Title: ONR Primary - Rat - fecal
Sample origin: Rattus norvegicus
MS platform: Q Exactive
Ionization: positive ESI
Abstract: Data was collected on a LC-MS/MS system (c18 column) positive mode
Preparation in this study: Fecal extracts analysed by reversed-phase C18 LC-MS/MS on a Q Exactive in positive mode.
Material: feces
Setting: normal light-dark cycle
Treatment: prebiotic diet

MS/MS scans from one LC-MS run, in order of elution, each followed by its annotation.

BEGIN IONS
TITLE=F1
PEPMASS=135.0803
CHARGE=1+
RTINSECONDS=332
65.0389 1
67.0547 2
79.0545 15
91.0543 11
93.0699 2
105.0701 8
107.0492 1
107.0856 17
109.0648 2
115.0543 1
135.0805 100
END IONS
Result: Ion formula C9H11O+; adduct and structure open.
Fragment ions: m/z 65.0389 C5H5+; m/z 67.0547 C5H7+; m/z 79.0545 C6H7+; m/z 91.0543 C7H7+; m/z 93.0699 C7H9+; m/z 105.0701 C8H9+; m/z 107.0492 C7H7O+; m/z 107.0856 C8H11+; m/z 109.0648 C7H9O+; m/z 135.0805 C9H11O+ (precursor)

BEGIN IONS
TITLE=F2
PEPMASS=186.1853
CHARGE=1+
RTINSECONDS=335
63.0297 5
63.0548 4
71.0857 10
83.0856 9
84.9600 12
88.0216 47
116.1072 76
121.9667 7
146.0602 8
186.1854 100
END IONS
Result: C11H24NO+; most likely C11H23NO as [M+H]+. No structure assigned.
Possible structures for C11H23NO [M+H]+ (probability): CCC(C)CNC(=O)C(C)C(C)C (in silico) (0.12); N-[(2S)-2-methylbutyl]hexanamide, CCCCCC(=O)NCC(C)CC (0.08); 3-methyl-N-(2-methylbutyl)pentanamide, CCC(C)CNC(=O)CC(C)CC (0.08); N-pentylhexanamide, CCCCCNC(=O)CCCCC (0.07); something else (0.65)
Fragment ions: m/z 71.0857 C5H11+; m/z 83.0856 C6H11+; m/z 116.1072 C6H14NO+; m/z 186.1854 C11H24NO+ (precursor)

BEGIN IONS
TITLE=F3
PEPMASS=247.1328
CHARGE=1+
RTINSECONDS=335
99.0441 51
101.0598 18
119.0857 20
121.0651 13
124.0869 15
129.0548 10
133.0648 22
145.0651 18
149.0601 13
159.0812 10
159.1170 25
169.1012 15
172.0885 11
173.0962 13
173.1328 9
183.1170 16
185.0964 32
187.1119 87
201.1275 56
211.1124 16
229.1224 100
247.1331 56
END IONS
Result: Ion formula C15H19O3+; adduct and structure open.
Fragment ions: m/z 99.0441 C5H7O2+; m/z 101.0598 C5H9O2+; m/z 119.0857 C9H11+; m/z 121.0651 C8H9O+; m/z 129.0548 C6H9O3+; m/z 133.0648 C9H9O+; m/z 145.0651 C10H9O+; m/z 149.0601 C9H9O2+; m/z 159.0812 C11H11O+; m/z 159.1170 C12H15+; m/z 169.1012 C13H13+; m/z 172.0885 C12H12O+•; m/z 173.0962 C12H13O+; m/z 173.1328 C13H17+; m/z 183.1170 C14H15+; m/z 185.0964 C13H13O+; m/z 187.1119 C13H15O+; m/z 201.1275 C14H17O+; m/z 211.1124 C15H15O+; m/z 229.1224 C15H17O2+; m/z 247.1331 C15H19O3+ (precursor)

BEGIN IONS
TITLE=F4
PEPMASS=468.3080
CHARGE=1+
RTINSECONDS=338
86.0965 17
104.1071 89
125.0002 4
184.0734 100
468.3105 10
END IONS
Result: Fragments are those of a lysophosphatidylcholine. Mass fits LPC 14:0, C22H46NO7P, as [M+H]+.
Fragment ions: m/z 86.0965 C5H12N+; m/z 104.1071 C5H14NO+; m/z 125.0002 C2H6O4P+; m/z 184.0734 C5H15NO4P+; m/z 468.3105 C22H47NO7P+ (precursor)

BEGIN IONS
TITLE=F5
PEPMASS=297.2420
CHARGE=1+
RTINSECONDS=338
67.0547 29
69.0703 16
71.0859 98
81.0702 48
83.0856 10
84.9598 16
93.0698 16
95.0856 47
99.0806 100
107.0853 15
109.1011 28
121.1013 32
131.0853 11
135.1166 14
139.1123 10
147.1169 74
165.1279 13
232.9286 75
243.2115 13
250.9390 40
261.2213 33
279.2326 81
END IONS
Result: Ion formula C18H33O3+; adduct and structure open.
Fragment ions: m/z 67.0547 C5H7+; m/z 69.0703 C5H9+; m/z 71.0859 C5H11+; m/z 81.0702 C6H9+; m/z 83.0856 C6H11+; m/z 93.0698 C7H9+; m/z 95.0856 C7H11+; m/z 99.0806 C6H11O+; m/z 107.0853 C8H11+; m/z 109.1011 C8H13+; m/z 121.1013 C9H13+; m/z 131.0853 C10H11+; m/z 135.1166 C10H15+; m/z 139.1123 C9H15O+; m/z 147.1169 C11H15+; m/z 165.1279 C11H17O+; m/z 243.2115 C18H27+; m/z 261.2213 C18H29O+; m/z 279.2326 C18H31O2+

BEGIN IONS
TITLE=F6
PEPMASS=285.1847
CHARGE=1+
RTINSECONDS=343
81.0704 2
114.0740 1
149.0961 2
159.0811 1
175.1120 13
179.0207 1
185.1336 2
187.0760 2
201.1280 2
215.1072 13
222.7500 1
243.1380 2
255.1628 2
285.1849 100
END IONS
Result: Ion formula C19H25O2+; adduct and structure open.
Possible structures for C19H26O3 [M+H-H2O]+ (probability): COc1cc2c(cc1C)C(=O)CC1C(C)(C)CCCC1(O)C2 (0.06); COc1cc2c(cc1C)CCC1C(C)(C(=O)O)CCCC21C (0.05); 10,12-dihydroxy-7-oxo-20-norabieta-8,11,13-triene, CC(C)c1cc2c(cc1O)C1(O)CCCC(C)(C)C1CC2=O (0.04); something else (0.85)
Fragment ions: m/z 81.0704 C6H9+; m/z 149.0961 C10H13O+; m/z 159.0811 C11H11O+; m/z 175.1120 C12H15O+; m/z 185.1336 C14H17+; m/z 187.0760 C12H11O2+; m/z 201.1280 C14H17O+; m/z 215.1072 C14H15O2+; m/z 243.1380 C16H19O2+; m/z 285.1849 C19H25O2+ (precursor)

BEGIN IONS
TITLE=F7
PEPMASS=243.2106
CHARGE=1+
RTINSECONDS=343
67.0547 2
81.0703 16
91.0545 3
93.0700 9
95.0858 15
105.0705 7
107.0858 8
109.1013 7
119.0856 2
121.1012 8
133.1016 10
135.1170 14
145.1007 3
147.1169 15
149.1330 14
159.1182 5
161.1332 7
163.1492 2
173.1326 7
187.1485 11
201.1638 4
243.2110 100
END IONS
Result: Ion formula C18H27+; adduct and structure open.
Fragment ions: m/z 67.0547 C5H7+; m/z 81.0703 C6H9+; m/z 91.0545 C7H7+; m/z 93.0700 C7H9+; m/z 95.0858 C7H11+; m/z 105.0705 C8H9+; m/z 107.0858 C8H11+; m/z 109.1013 C8H13+; m/z 119.0856 C9H11+; m/z 121.1012 C9H13+; m/z 133.1016 C10H13+; m/z 135.1170 C10H15+; m/z 145.1007 C11H13+; m/z 147.1169 C11H15+; m/z 149.1330 C11H17+; m/z 161.1332 C12H17+; m/z 163.1492 C12H19+; m/z 173.1326 C13H17+; m/z 187.1485 C14H19+; m/z 201.1638 C15H21+; m/z 243.2110 C18H27+ (precursor)

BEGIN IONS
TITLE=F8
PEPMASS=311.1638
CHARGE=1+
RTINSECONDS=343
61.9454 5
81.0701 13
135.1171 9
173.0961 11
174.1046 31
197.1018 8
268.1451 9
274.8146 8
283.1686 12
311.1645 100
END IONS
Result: Ion formula probably C20H23O3+.
Fragment ions: m/z 81.0701 C6H9+; m/z 135.1171 C10H15+; m/z 173.0961 C12H13O+; m/z 174.1046 C12H14O+•; m/z 268.1451 C18H20O2+•; m/z 283.1686 C19H23O2+; m/z 311.1645 C20H23O3+ (precursor)

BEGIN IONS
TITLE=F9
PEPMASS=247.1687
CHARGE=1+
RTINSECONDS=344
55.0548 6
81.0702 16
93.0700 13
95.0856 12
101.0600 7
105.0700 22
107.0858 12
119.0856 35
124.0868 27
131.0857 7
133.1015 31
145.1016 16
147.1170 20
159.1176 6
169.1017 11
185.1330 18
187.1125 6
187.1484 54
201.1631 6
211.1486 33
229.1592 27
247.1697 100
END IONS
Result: Ion formula C16H23O2+; adduct and structure open.
Fragment ions: m/z 55.0548 C4H7+; m/z 81.0702 C6H9+; m/z 93.0700 C7H9+; m/z 95.0856 C7H11+; m/z 101.0600 C5H9O2+; m/z 105.0700 C8H9+; m/z 107.0858 C8H11+; m/z 119.0856 C9H11+; m/z 131.0857 C10H11+; m/z 133.1015 C10H13+; m/z 145.1016 C11H13+; m/z 147.1170 C11H15+; m/z 159.1176 C12H15+; m/z 169.1017 C13H13+; m/z 185.1330 C14H17+; m/z 187.1125 C13H15O+; m/z 187.1484 C14H19+; m/z 201.1631 C15H21+; m/z 211.1486 C16H19+; m/z 229.1592 C16H21O+; m/z 247.1697 C16H23O2+ (precursor)

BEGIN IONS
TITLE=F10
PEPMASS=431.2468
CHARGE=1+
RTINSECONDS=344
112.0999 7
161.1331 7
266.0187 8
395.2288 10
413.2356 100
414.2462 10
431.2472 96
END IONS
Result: Not annotated.

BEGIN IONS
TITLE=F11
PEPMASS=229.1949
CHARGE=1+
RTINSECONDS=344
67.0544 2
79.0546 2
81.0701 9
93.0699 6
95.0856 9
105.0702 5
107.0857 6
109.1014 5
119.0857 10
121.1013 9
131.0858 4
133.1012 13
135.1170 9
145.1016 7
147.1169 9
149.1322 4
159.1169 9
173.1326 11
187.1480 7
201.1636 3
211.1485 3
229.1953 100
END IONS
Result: Ion formula C17H25+; adduct and structure open.
Fragment ions: m/z 67.0544 C5H7+; m/z 79.0546 C6H7+; m/z 81.0701 C6H9+; m/z 93.0699 C7H9+; m/z 95.0856 C7H11+; m/z 105.0702 C8H9+; m/z 107.0857 C8H11+; m/z 109.1014 C8H13+; m/z 119.0857 C9H11+; m/z 121.1013 C9H13+; m/z 131.0858 C10H11+; m/z 133.1012 C10H13+; m/z 135.1170 C10H15+; m/z 145.1016 C11H13+; m/z 147.1169 C11H15+; m/z 149.1322 C11H17+; m/z 159.1169 C12H15+; m/z 173.1326 C13H17+; m/z 187.1480 C14H19+; m/z 201.1636 C15H21+; m/z 229.1953 C17H25+ (precursor)

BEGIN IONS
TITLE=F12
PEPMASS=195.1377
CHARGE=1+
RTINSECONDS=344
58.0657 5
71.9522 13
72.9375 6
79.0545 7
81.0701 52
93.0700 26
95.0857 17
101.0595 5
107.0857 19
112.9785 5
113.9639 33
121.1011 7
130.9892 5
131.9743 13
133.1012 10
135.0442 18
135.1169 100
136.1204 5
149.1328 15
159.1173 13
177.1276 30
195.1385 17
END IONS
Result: C12H19O2+; most likely C12H18O2 as [M+H]+. No structure assigned. Likely class: Lactones.
Fragment ions: m/z 79.0545 C6H7+; m/z 81.0701 C6H9+; m/z 93.0700 C7H9+; m/z 95.0857 C7H11+; m/z 101.0595 C5H9O2+; m/z 107.0857 C8H11+; m/z 121.1011 C9H13+; m/z 133.1012 C10H13+; m/z 135.1169 C10H15+; m/z 149.1328 C11H17+; m/z 159.1173 C12H15+; m/z 177.1276 C12H17O+; m/z 195.1385 C12H19O2+ (precursor)
